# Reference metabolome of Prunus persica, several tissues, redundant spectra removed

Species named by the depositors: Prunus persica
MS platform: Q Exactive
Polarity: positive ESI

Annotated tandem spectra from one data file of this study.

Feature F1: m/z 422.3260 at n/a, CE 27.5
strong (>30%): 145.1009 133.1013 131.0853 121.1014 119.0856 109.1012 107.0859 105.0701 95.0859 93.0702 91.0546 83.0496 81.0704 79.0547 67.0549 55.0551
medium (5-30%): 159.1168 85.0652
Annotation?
Composition C25H44NO4+; not identified further. Confidence 0.99.
Assigned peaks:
- m/z 55.0551 C4H7+
- m/z 67.0549 C5H7+
- m/z 79.0547 C6H7+
- m/z 81.0704 C6H9+
- m/z 83.0496 C5H7O+
- m/z 85.0652 C5H9O+
- m/z 91.0546 C7H7+
- m/z 93.0702 C7H9+
- m/z 95.0859 C7H11+
- m/z 105.0701 C8H9+
- m/z 107.0859 C8H11+
- m/z 109.1012 C8H13+
- m/z 119.0856 C9H11+
- m/z 121.1014 C9H13+
- m/z 131.0853 C10H11+
- m/z 133.1013 C10H13+
- m/z 145.1009 C11H13+
- m/z 159.1168 C12H15+

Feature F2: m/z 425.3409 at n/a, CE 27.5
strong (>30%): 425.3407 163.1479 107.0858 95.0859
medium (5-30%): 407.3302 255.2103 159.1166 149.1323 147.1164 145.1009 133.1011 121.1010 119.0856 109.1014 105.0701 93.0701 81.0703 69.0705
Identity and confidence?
Composition C29H45O2+; not identified further. Confidence 0.99.
Assigned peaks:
- m/z 69.0705 C5H9+
- m/z 81.0703 C6H9+
- m/z 93.0701 C7H9+
- m/z 95.0859 C7H11+
- m/z 105.0701 C8H9+
- m/z 107.0858 C8H11+
- m/z 109.1014 C8H13+
- m/z 119.0856 C9H11+
- m/z 121.1010 C9H13+
- m/z 133.1011 C10H13+
- m/z 145.1009 C11H13+
- m/z 147.1164 C11H15+
- m/z 149.1323 C11H17+
- m/z 159.1166 C12H15+
- m/z 163.1479 C12H19+
- m/z 255.2103 C19H27+
- m/z 407.3302 C29H43O+ (H2O lost)
- m/z 425.3407 C29H45O2+ precursor

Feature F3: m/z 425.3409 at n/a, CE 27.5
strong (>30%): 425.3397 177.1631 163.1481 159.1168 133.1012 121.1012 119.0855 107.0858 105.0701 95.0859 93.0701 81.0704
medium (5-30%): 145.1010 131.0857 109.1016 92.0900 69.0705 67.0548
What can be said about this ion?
Composition C29H45O2+; not identified further. Confidence 0.99.
Assigned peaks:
- m/z 67.0548 C5H7+
- m/z 69.0705 C5H9+
- m/z 81.0704 C6H9+
- m/z 93.0701 C7H9+
- m/z 95.0859 C7H11+
- m/z 105.0701 C8H9+
- m/z 107.0858 C8H11+
- m/z 109.1016 C8H13+
- m/z 119.0855 C9H11+
- m/z 121.1012 C9H13+
- m/z 131.0857 C10H11+
- m/z 133.1012 C10H13+
- m/z 145.1010 C11H13+
- m/z 159.1168 C12H15+
- m/z 163.1481 C12H19+
- m/z 177.1631 C13H21+
- m/z 425.3397 C29H45O2+ precursor

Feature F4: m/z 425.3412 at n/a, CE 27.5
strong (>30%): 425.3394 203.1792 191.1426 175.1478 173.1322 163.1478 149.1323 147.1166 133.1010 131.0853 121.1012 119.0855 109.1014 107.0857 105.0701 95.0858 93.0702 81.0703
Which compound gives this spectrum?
Composition C29H45O2+; not identified further. Confidence 0.99.
Assigned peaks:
- m/z 81.0703 C6H9+
- m/z 93.0702 C7H9+
- m/z 95.0858 C7H11+
- m/z 105.0701 C8H9+
- m/z 107.0857 C8H11+
- m/z 109.1014 C8H13+
- m/z 119.0855 C9H11+
- m/z 121.1012 C9H13+
- m/z 131.0853 C10H11+
- m/z 133.1010 C10H13+
- m/z 147.1166 C11H15+
- m/z 149.1323 C11H17+
- m/z 163.1478 C12H19+
- m/z 173.1322 C13H17+
- m/z 175.1478 C13H19+
- m/z 191.1426 C13H19O+
- m/z 203.1792 C15H23+
- m/z 425.3394 C29H45O2+ precursor

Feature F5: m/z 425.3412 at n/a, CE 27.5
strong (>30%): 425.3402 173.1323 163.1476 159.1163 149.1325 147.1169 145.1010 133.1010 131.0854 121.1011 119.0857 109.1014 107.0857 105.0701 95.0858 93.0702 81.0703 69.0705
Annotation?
Composition C29H45O2+; not identified further. Confidence 1.00.
Assigned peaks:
- m/z 69.0705 C5H9+
- m/z 81.0703 C6H9+
- m/z 93.0702 C7H9+
- m/z 95.0858 C7H11+
- m/z 105.0701 C8H9+
- m/z 107.0857 C8H11+
- m/z 109.1014 C8H13+
- m/z 119.0857 C9H11+
- m/z 121.1011 C9H13+
- m/z 131.0854 C10H11+
- m/z 133.1010 C10H13+
- m/z 145.1010 C11H13+
- m/z 147.1169 C11H15+
- m/z 149.1325 C11H17+
- m/z 159.1163 C12H15+
- m/z 163.1476 C12H19+
- m/z 173.1323 C13H17+
- m/z 425.3402 C29H45O2+ precursor

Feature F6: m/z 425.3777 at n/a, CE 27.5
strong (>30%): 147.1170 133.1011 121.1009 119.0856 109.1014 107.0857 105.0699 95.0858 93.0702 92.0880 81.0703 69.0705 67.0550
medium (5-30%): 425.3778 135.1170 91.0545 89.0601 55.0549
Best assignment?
Composition C30H49O+; not identified further. Confidence 1.00.
Assigned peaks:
- m/z 55.0549 C4H7+
- m/z 67.0550 C5H7+
- m/z 69.0705 C5H9+
- m/z 81.0703 C6H9+
- m/z 91.0545 C7H7+
- m/z 93.0702 C7H9+
- m/z 95.0858 C7H11+
- m/z 105.0699 C8H9+
- m/z 107.0857 C8H11+
- m/z 109.1014 C8H13+
- m/z 119.0856 C9H11+
- m/z 121.1009 C9H13+
- m/z 133.1011 C10H13+
- m/z 135.1170 C10H15+
- m/z 147.1170 C11H15+
- m/z 425.3778 C30H49O+ precursor

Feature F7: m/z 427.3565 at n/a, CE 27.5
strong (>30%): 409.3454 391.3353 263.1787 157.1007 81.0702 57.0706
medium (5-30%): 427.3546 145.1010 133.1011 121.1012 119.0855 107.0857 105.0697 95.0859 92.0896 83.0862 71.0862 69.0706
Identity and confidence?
Composition C29H47O2+; not identified further. Confidence 0.99.
Assigned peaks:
- m/z 57.0706 C4H9+
- m/z 69.0706 C5H9+
- m/z 71.0862 C5H11+
- m/z 81.0702 C6H9+
- m/z 83.0862 C6H11+
- m/z 95.0859 C7H11+
- m/z 105.0697 C8H9+
- m/z 107.0857 C8H11+
- m/z 119.0855 C9H11+
- m/z 121.1012 C9H13+
- m/z 133.1011 C10H13+
- m/z 145.1010 C11H13+
- m/z 157.1007 C12H13+
- m/z 391.3353 C29H43+ (2 H2O lost)
- m/z 409.3454 C29H45O+ (H2O lost)
- m/z 427.3546 C29H47O2+ precursor

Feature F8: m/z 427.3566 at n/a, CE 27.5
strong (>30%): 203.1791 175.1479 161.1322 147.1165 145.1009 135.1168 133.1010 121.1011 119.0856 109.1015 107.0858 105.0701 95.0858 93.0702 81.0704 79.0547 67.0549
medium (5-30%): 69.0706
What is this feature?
The ion is best explained as C29H47O2+.
Assigned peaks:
- m/z 67.0549 C5H7+
- m/z 69.0706 C5H9+
- m/z 79.0547 C6H7+
- m/z 81.0704 C6H9+
- m/z 93.0702 C7H9+
- m/z 95.0858 C7H11+
- m/z 105.0701 C8H9+
- m/z 107.0858 C8H11+
- m/z 109.1015 C8H13+
- m/z 119.0856 C9H11+
- m/z 121.1011 C9H13+
- m/z 133.1010 C10H13+
- m/z 135.1168 C10H15+
- m/z 145.1009 C11H13+
- m/z 147.1165 C11H15+
- m/z 161.1322 C12H17+
- m/z 175.1479 C13H19+
- m/z 203.1791 C15H23+

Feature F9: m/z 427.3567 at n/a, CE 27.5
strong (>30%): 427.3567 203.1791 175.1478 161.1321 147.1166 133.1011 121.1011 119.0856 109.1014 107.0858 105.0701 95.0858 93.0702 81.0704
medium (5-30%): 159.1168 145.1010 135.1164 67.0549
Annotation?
Composition C29H47O2+; not identified further. Confidence 0.97.
Assigned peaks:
- m/z 67.0549 C5H7+
- m/z 81.0704 C6H9+
- m/z 93.0702 C7H9+
- m/z 95.0858 C7H11+
- m/z 105.0701 C8H9+
- m/z 107.0858 C8H11+
- m/z 109.1014 C8H13+
- m/z 119.0856 C9H11+
- m/z 121.1011 C9H13+
- m/z 133.1011 C10H13+
- m/z 135.1164 C10H15+
- m/z 145.1010 C11H13+
- m/z 147.1166 C11H15+
- m/z 159.1168 C12H15+
- m/z 161.1321 C12H17+
- m/z 175.1478 C13H19+
- m/z 203.1791 C15H23+
- m/z 427.3567 C29H47O2+ precursor

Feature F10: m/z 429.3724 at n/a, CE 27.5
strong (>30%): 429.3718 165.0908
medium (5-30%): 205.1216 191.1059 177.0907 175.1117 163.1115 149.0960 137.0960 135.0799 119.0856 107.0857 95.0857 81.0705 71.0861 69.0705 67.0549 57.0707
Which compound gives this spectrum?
Composition C29H49O2+; not identified further. Confidence 0.98.
Ranked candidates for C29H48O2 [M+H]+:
- Cc1c(C)c2c(c(C)c1O)CCC(C)(C=CCC(C)CCCC(C)CCCC(C)C)O2 (0.26)
- not listed (0.74)
Assigned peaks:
- m/z 57.0707 C4H9+
- m/z 67.0549 C5H7+
- m/z 69.0705 C5H9+
- m/z 71.0861 C5H11+
- m/z 81.0705 C6H9+
- m/z 95.0857 C7H11+
- m/z 107.0857 C8H11+
- m/z 119.0856 C9H11+
- m/z 135.0799 C9H11O+
- m/z 137.0960 C9H13O+
- m/z 149.0960 C10H13O+
- m/z 163.1115 C11H15O+
- m/z 165.0908 C10H13O2+
- m/z 175.1117 C12H15O+
- m/z 177.0907 C11H13O2+
- m/z 191.1059 C12H15O2+
- m/z 205.1216 C13H17O2+
- m/z 429.3718 C29H49O2+ precursor

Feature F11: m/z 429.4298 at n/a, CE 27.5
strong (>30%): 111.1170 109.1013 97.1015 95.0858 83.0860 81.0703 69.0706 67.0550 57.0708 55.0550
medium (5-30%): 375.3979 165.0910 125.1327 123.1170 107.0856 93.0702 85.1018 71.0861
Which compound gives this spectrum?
C27H57O3+; most likely C27H56O3 as [M+H]+. No structure assigned. Confidence 0.98.
Assigned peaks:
- m/z 55.0550 C4H7+
- m/z 57.0708 C4H9+
- m/z 67.0550 C5H7+
- m/z 69.0706 C5H9+
- m/z 71.0861 C5H11+
- m/z 81.0703 C6H9+
- m/z 83.0860 C6H11+
- m/z 85.1018 C6H13+
- m/z 93.0702 C7H9+
- m/z 95.0858 C7H11+
- m/z 97.1015 C7H13+
- m/z 107.0856 C8H11+
- m/z 109.1013 C8H13+
- m/z 111.1170 C8H15+
- m/z 123.1170 C9H15+
- m/z 125.1327 C9H17+
- m/z 375.3979 C27H51+ (3 H2O lost)

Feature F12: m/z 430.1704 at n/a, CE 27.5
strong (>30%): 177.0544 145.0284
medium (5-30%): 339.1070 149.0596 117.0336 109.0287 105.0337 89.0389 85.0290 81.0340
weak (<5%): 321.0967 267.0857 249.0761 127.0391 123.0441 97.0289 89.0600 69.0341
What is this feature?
C19H28NO10+; most likely C19H24O10 as [M+NH4]+. No structure assigned. Confidence 0.97.
Ranked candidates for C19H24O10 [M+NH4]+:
- COc1cc(C=CC(=O)OCC2OC(OCC(C)=O)C(O)C(O)C2O)ccc1O (in silico) (0.19)
- not listed (0.81)
Assigned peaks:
- m/z 69.0341 C4H5O+
- m/z 81.0340 C5H5O+
- m/z 85.0290 C4H5O2+
- m/z 89.0389 C7H5+
- m/z 89.0600 C4H9O2+
- m/z 97.0289 C5H5O2+
- m/z 105.0337 C7H5O+
- m/z 109.0287 C6H5O2+
- m/z 117.0336 C8H5O+
- m/z 145.0284 C9H5O2+
- m/z 149.0596 C9H9O2+
- m/z 177.0544 C10H9O3+
- m/z 321.0967 C16H17O7+
- m/z 339.1070 C16H19O8+ (C3H9NO2 lost)

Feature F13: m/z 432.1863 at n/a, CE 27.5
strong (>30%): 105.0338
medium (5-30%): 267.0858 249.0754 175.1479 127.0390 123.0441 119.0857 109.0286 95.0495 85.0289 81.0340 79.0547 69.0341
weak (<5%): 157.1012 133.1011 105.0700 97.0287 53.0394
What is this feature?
C19H30NO10+; most likely C19H26O10 as [M+NH4]+. No structure assigned. Confidence 0.99.
Assigned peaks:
- m/z 69.0341 C4H5O+
- m/z 79.0547 C6H7+
- m/z 81.0340 C5H5O+
- m/z 85.0289 C4H5O2+
- m/z 95.0495 C6H7O+
- m/z 97.0287 C5H5O2+
- m/z 105.0338 C7H5O+
- m/z 105.0700 C8H9+
- m/z 109.0286 C6H5O2+
- m/z 119.0857 C9H11+
- m/z 123.0441 C7H7O2+
- m/z 127.0390 C6H7O3+
- m/z 133.1011 C10H13+
- m/z 175.1479 C13H19+
- m/z 267.0858 C13H15O6+

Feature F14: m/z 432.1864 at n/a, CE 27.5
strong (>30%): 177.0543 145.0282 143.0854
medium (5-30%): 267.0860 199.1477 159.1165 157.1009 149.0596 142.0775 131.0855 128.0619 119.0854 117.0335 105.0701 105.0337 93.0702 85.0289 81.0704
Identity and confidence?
Best ion formula, uncertain: C19H30NO10+. Confidence 0.59.
Assigned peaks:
- m/z 81.0704 C6H9+
- m/z 85.0289 C4H5O2+
- m/z 93.0702 C7H9+
- m/z 105.0337 C7H5O+
- m/z 105.0701 C8H9+
- m/z 117.0335 C8H5O+
- m/z 119.0854 C9H11+
- m/z 131.0855 C10H11+
- m/z 143.0854 C11H11+
- m/z 145.0282 C9H5O2+
- m/z 149.0596 C9H9O2+
- m/z 157.1009 C12H13+
- m/z 159.1165 C12H15+
- m/z 177.0543 C10H9O3+
- m/z 199.1477 C15H19+
- m/z 267.0860 C13H15O6+

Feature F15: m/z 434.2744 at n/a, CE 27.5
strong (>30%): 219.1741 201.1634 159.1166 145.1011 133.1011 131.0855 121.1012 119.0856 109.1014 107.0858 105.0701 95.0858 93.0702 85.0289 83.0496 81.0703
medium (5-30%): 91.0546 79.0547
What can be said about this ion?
C21H40NO8+; most likely C21H36O8 as [M+NH4]+. No structure assigned. Class: Prenol lipids. Confidence 0.95.
Assigned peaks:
- m/z 79.0547 C6H7+
- m/z 81.0703 C6H9+
- m/z 83.0496 C5H7O+
- m/z 85.0289 C4H5O2+
- m/z 91.0546 C7H7+
- m/z 93.0702 C7H9+
- m/z 95.0858 C7H11+
- m/z 105.0701 C8H9+
- m/z 107.0858 C8H11+
- m/z 109.1014 C8H13+
- m/z 119.0856 C9H11+
- m/z 121.1012 C9H13+
- m/z 131.0855 C10H11+
- m/z 133.1011 C10H13+
- m/z 145.1011 C11H13+
- m/z 159.1166 C12H15+
- m/z 201.1634 C15H21+
- m/z 219.1741 C15H23O+

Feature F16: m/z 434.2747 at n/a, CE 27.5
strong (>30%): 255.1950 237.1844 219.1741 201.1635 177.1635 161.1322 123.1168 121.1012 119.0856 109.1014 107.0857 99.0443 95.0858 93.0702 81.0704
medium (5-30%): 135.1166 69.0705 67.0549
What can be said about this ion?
C21H40NO8+; most likely C21H36O8 as [M+NH4]+. No structure assigned. Confidence 0.98.
Assigned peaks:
- m/z 67.0549 C5H7+
- m/z 69.0705 C5H9+
- m/z 81.0704 C6H9+
- m/z 93.0702 C7H9+
- m/z 95.0858 C7H11+
- m/z 99.0443 C5H7O2+
- m/z 107.0857 C8H11+
- m/z 109.1014 C8H13+
- m/z 119.0856 C9H11+
- m/z 121.1012 C9H13+
- m/z 123.1168 C9H15+
- m/z 135.1166 C10H15+
- m/z 161.1322 C12H17+
- m/z 177.1635 C13H21+
- m/z 201.1635 C15H21+
- m/z 219.1741 C15H23O+
- m/z 237.1844 C15H25O2+
- m/z 255.1950 C15H27O3+

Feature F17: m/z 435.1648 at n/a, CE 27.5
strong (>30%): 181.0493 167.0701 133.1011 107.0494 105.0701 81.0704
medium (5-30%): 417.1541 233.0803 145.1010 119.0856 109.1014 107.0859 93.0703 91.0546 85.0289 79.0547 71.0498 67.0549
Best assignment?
C22H27O9+; most likely C22H26O9 as [M+H]+. No structure assigned. Class: Furanoid lignans. Confidence 0.96.
Ranked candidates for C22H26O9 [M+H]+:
- Ciwujiatone, COc1cc(C(=O)C2COC(c3cc(OC)c(O)c(OC)c3)C2CO)cc(OC)c1O (0.22)
- not listed (0.78)
Assigned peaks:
- m/z 67.0549 C5H7+
- m/z 71.0498 C4H7O+
- m/z 79.0547 C6H7+
- m/z 81.0704 C6H9+
- m/z 85.0289 C4H5O2+
- m/z 91.0546 C7H7+
- m/z 93.0703 C7H9+
- m/z 105.0701 C8H9+
- m/z 107.0494 C7H7O+
- m/z 107.0859 C8H11+
- m/z 109.1014 C8H13+
- m/z 119.0856 C9H11+
- m/z 133.1011 C10H13+
- m/z 145.1010 C11H13+
- m/z 167.0701 C9H11O3+
- m/z 181.0493 C9H9O4+
- m/z 233.0803 C13H13O4+
- m/z 417.1541 C22H25O8+ (H2O lost)

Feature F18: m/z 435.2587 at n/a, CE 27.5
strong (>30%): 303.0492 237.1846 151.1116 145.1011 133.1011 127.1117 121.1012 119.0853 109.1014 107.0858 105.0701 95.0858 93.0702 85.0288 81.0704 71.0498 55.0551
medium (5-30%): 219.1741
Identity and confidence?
C21H39O9+; most likely C21H38O9 as [M+H]+. No structure assigned. Confidence 0.92.
Assigned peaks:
- m/z 55.0551 C4H7+
- m/z 71.0498 C4H7O+
- m/z 81.0704 C6H9+
- m/z 85.0288 C4H5O2+
- m/z 93.0702 C7H9+
- m/z 95.0858 C7H11+
- m/z 105.0701 C8H9+
- m/z 107.0858 C8H11+
- m/z 109.1014 C8H13+
- m/z 119.0853 C9H11+
- m/z 121.1012 C9H13+
- m/z 127.1117 C8H15O+
- m/z 133.1011 C10H13+
- m/z 145.1011 C11H13+
- m/z 151.1116 C10H15O+
- m/z 219.1741 C15H23O+
- m/z 237.1846 C15H25O2+

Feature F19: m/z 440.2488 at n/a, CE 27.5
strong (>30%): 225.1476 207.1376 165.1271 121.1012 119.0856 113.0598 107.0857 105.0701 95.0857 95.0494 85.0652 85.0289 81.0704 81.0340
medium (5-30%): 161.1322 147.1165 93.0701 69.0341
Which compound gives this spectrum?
C19H38NO10+; most likely C19H34O10 as [M+NH4]+. No structure assigned. Confidence 0.99.
Assigned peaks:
- m/z 69.0341 C4H5O+
- m/z 81.0340 C5H5O+
- m/z 81.0704 C6H9+
- m/z 85.0289 C4H5O2+
- m/z 85.0652 C5H9O+
- m/z 93.0701 C7H9+
- m/z 95.0494 C6H7O+
- m/z 95.0857 C7H11+
- m/z 105.0701 C8H9+
- m/z 107.0857 C8H11+
- m/z 113.0598 C6H9O2+
- m/z 119.0856 C9H11+
- m/z 121.1012 C9H13+
- m/z 147.1165 C11H15+
- m/z 161.1322 C12H17+
- m/z 165.1271 C11H17O+
- m/z 207.1376 C13H19O2+

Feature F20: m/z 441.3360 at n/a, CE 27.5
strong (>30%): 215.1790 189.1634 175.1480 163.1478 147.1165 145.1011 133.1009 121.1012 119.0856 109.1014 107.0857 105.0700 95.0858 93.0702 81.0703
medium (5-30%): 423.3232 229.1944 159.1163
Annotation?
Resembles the [M+H-H2O]+ spectrum of Asiatic Acid (CC1CCC2(C(=O)O)CCC3(C)C(=CCC4C5(C)CC(O)C(O)C(C)(CO)C5CCC43C)C2C1C, m/z 471.3469); the precursor differs by -CH2O. That gives C29H45O3+. The formula is firmer than the structure.
Assigned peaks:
- m/z 81.0703 C6H9+
- m/z 93.0702 C7H9+
- m/z 95.0858 C7H11+
- m/z 105.0700 C8H9+
- m/z 107.0857 C8H11+
- m/z 109.1014 C8H13+
- m/z 119.0856 C9H11+
- m/z 121.1012 C9H13+
- m/z 133.1009 C10H13+
- m/z 145.1011 C11H13+
- m/z 147.1165 C11H15+
- m/z 159.1163 C12H15+
- m/z 163.1478 C12H19+
- m/z 175.1480 C13H19+
- m/z 189.1634 C14H21+
- m/z 215.1790 C16H23+

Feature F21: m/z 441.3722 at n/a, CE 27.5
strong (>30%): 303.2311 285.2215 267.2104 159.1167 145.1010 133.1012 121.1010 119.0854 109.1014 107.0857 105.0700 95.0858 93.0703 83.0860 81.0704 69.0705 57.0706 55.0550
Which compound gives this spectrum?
Composition C30H49O2+; not identified further. Confidence 1.00.
Assigned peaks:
- m/z 55.0550 C4H7+
- m/z 57.0706 C4H9+
- m/z 69.0705 C5H9+
- m/z 81.0704 C6H9+
- m/z 83.0860 C6H11+
- m/z 93.0703 C7H9+
- m/z 95.0858 C7H11+
- m/z 105.0700 C8H9+
- m/z 107.0857 C8H11+
- m/z 109.1014 C8H13+
- m/z 119.0854 C9H11+
- m/z 121.1010 C9H13+
- m/z 133.1012 C10H13+
- m/z 145.1010 C11H13+
- m/z 159.1167 C12H15+
- m/z 267.2104 C20H27+
- m/z 285.2215 C20H29O+
- m/z 303.2311 C20H31O2+

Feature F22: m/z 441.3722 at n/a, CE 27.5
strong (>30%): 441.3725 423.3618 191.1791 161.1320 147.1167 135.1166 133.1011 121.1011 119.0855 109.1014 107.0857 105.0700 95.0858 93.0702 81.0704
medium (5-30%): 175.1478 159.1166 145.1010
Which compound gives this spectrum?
C30H49O2+; most likely C30H48O2 as [M+H]+. No structure assigned. Confidence 0.80.
Ranked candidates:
- Soyaspongenol C, CC1(C)C=CC2(C)CCC3(C)C(=CCC4C5(C)CCC(O)C(C)(CO)C5CCC43C)C2C1 as [M+H]+ (0.28)
- soyasapogenol B, CC1(C)CC(O)C2(C)CCC3(C)C(=CCC4C5(C)CCC(O)C(C)(CO)C5CCC43C)C2C1 as [M+H-H2O]+ (0.08)
- CC1C(=O)CCC2C1(C)CCC1C2(C)CCC2(C)C3CC(C)(CO)CCC3(CO)CCC12C as [M+H-H2O]+ (0.03)
- not listed (0.61)
Assigned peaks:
- m/z 81.0704 C6H9+
- m/z 93.0702 C7H9+
- m/z 95.0858 C7H11+
- m/z 105.0700 C8H9+
- m/z 107.0857 C8H11+
- m/z 109.1014 C8H13+
- m/z 119.0855 C9H11+
- m/z 121.1011 C9H13+
- m/z 133.1011 C10H13+
- m/z 135.1166 C10H15+
- m/z 145.1010 C11H13+
- m/z 147.1167 C11H15+
- m/z 159.1166 C12H15+
- m/z 161.1320 C12H17+
- m/z 175.1478 C13H19+
- m/z 191.1791 C14H23+
- m/z 423.3618 C30H47O+ (H2O lost)
- m/z 441.3725 C30H49O2+ precursor

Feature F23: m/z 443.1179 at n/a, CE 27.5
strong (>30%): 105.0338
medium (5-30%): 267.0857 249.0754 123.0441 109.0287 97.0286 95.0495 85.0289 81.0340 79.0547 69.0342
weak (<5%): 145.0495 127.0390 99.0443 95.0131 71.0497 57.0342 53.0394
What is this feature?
Best ion formula, uncertain: C19H23O12+. Confidence 0.77.
Assigned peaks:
- m/z 53.0394 C4H5+
- m/z 69.0342 C4H5O+
- m/z 79.0547 C6H7+
- m/z 81.0340 C5H5O+
- m/z 85.0289 C4H5O2+
- m/z 95.0495 C6H7O+
- m/z 97.0286 C5H5O2+
- m/z 105.0338 C7H5O+
- m/z 109.0287 C6H5O2+
- m/z 123.0441 C7H7O2+
- m/z 127.0390 C6H7O3+
- m/z 249.0754 C13H13O5+
- m/z 267.0857 C13H15O6+

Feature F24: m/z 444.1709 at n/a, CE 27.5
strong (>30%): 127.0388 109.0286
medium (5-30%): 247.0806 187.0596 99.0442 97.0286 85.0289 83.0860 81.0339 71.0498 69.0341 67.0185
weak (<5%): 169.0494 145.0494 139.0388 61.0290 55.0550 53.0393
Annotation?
C16H30NO13+; most likely C16H26O13 as [M+NH4]+. No structure assigned. Class: Organooxygen compounds. Confidence 0.93.
Assigned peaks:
- m/z 55.0550 C4H7+
- m/z 67.0185 C4H3O+
- m/z 69.0341 C4H5O+
- m/z 71.0498 C4H7O+
- m/z 81.0339 C5H5O+
- m/z 83.0860 C6H11+
- m/z 85.0289 C4H5O2+
- m/z 97.0286 C5H5O2+
- m/z 99.0442 C5H7O2+
- m/z 109.0286 C6H5O2+
- m/z 127.0388 C6H7O3+
- m/z 139.0388 C7H7O3+
- m/z 169.0494 C8H9O4+
- m/z 187.0596 C8H11O5+
- m/z 247.0806 C10H15O7+

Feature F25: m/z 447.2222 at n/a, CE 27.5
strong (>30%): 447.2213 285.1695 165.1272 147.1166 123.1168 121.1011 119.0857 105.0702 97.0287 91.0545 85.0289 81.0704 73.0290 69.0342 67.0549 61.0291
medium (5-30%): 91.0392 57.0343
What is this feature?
Composition C21H35O10+; not identified further. Confidence 0.99.
Assigned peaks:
- m/z 57.0343 C3H5O+
- m/z 61.0291 C2H5O2+
- m/z 67.0549 C5H7+
- m/z 69.0342 C4H5O+
- m/z 73.0290 C3H5O2+
- m/z 81.0704 C6H9+
- m/z 85.0289 C4H5O2+
- m/z 91.0392 C3H7O3+
- m/z 91.0545 C7H7+
- m/z 97.0287 C5H5O2+
- m/z 105.0702 C8H9+
- m/z 119.0857 C9H11+
- m/z 121.1011 C9H13+
- m/z 123.1168 C9H15+
- m/z 147.1166 C11H15+
- m/z 165.1272 C11H17O+
- m/z 285.1695 C15H25O5+
- m/z 447.2213 C21H35O10+ precursor

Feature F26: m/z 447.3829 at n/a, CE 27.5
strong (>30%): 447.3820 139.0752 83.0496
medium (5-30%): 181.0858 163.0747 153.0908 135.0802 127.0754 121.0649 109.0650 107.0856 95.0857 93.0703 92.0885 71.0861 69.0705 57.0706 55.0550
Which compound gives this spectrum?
C29H51O3+; most likely C29H50O3 as [M+H]+. No structure assigned. Confidence 0.85.
Ranked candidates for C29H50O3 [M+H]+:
- CC1=C(C)C(=O)C2(CCC(C)CCCC(C)CCCC(C)CCCC(C)C)OC2(C)C1=O (0.11)
- Tocopherylquinone, CC1=C(C)C(=O)C(CCC(C)(O)CCCC(C)CCCC(C)CCCC(C)C)=C(C)C1=O (0.08)
- CC1=C(C)C2=C(CCC(C)(CCCC(C)CCCC(C)CCCC(C)C)O2)C(C)(O)C1=O (0.05)
- not listed (0.76)
Assigned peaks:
- m/z 55.0550 C4H7+
- m/z 57.0706 C4H9+
- m/z 69.0705 C5H9+
- m/z 71.0861 C5H11+
- m/z 83.0496 C5H7O+
- m/z 93.0703 C7H9+
- m/z 95.0857 C7H11+
- m/z 107.0856 C8H11+
- m/z 109.0650 C7H9O+
- m/z 121.0649 C8H9O+
- m/z 127.0754 C7H11O2+
- m/z 135.0802 C9H11O+
- m/z 139.0752 C8H11O2+
- m/z 153.0908 C9H13O2+
- m/z 163.0747 C10H11O2+
- m/z 181.0858 C10H13O3+
- m/z 447.3820 C29H51O3+ precursor

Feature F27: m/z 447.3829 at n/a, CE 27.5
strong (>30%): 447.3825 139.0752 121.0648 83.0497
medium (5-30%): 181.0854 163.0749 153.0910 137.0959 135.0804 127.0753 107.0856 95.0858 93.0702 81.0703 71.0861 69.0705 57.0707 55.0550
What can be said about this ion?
C29H51O3+; most likely C29H50O3 as [M+H]+. No structure assigned. Confidence 0.85.
Ranked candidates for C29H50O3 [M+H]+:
- CC1=C(C)C(=O)C2(CCC(C)CCCC(C)CCCC(C)CCCC(C)C)OC2(C)C1=O (0.11)
- Tocopherylquinone, CC1=C(C)C(=O)C(CCC(C)(O)CCCC(C)CCCC(C)CCCC(C)C)=C(C)C1=O (0.08)
- CC1=C(C)C2=C(CCC(C)(CCCC(C)CCCC(C)CCCC(C)C)O2)C(C)(O)C1=O (0.05)
- not listed (0.76)
Assigned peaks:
- m/z 55.0550 C4H7+
- m/z 57.0707 C4H9+
- m/z 69.0705 C5H9+
- m/z 71.0861 C5H11+
- m/z 81.0703 C6H9+
- m/z 83.0497 C5H7O+
- m/z 93.0702 C7H9+
- m/z 95.0858 C7H11+
- m/z 107.0856 C8H11+
- m/z 121.0648 C8H9O+
- m/z 127.0753 C7H11O2+
- m/z 135.0804 C9H11O+
- m/z 137.0959 C9H13O+
- m/z 139.0752 C8H11O2+
- m/z 153.0910 C9H13O2+
- m/z 163.0749 C10H11O2+
- m/z 181.0854 C10H13O3+
- m/z 447.3825 C29H51O3+ precursor

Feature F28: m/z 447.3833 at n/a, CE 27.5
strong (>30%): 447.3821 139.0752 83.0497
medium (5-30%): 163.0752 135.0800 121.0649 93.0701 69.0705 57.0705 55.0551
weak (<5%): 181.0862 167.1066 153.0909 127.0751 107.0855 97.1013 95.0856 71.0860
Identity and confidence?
C29H51O3+; most likely C29H50O3 as [M+H]+. No structure assigned. Confidence 0.84.
Ranked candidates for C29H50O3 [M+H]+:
- CC1=C(C)C(=O)C2(CCC(C)CCCC(C)CCCC(C)CCCC(C)C)OC2(C)C1=O (0.11)
- Tocopherylquinone, CC1=C(C)C(=O)C(CCC(C)(O)CCCC(C)CCCC(C)CCCC(C)C)=C(C)C1=O (0.08)
- CC1=C(C)C2=C(CCC(C)(CCCC(C)CCCC(C)CCCC(C)C)O2)C(C)(O)C1=O (0.05)
- not listed (0.76)
Assigned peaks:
- m/z 55.0551 C4H7+
- m/z 57.0705 C4H9+
- m/z 69.0705 C5H9+
- m/z 71.0860 C5H11+
- m/z 83.0497 C5H7O+
- m/z 93.0701 C7H9+
- m/z 95.0856 C7H11+
- m/z 97.1013 C7H13+
- m/z 107.0855 C8H11+
- m/z 121.0649 C8H9O+
- m/z 127.0751 C7H11O2+
- m/z 135.0800 C9H11O+
- m/z 139.0752 C8H11O2+
- m/z 153.0909 C9H13O2+
- m/z 163.0752 C10H11O2+
- m/z 167.1066 C10H15O2+
- m/z 181.0862 C10H13O3+
- m/z 447.3821 C29H51O3+ precursor

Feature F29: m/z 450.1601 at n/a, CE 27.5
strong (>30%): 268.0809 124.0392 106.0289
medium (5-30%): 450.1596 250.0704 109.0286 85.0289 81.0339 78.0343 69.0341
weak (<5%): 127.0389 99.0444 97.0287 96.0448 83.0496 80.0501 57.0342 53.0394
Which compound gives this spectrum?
Composition C18H28NO12+; not identified further. Confidence 1.00.
Assigned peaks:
- m/z 69.0341 C4H5O+
- m/z 78.0343 C5H4N+
- m/z 81.0339 C5H5O+
- m/z 85.0289 C4H5O2+
- m/z 106.0289 C6H4NO+
- m/z 109.0286 C6H5O2+
- m/z 124.0392 C6H6NO2+
- m/z 268.0809 C12H14NO6+
- m/z 450.1596 C18H28NO12+ precursor
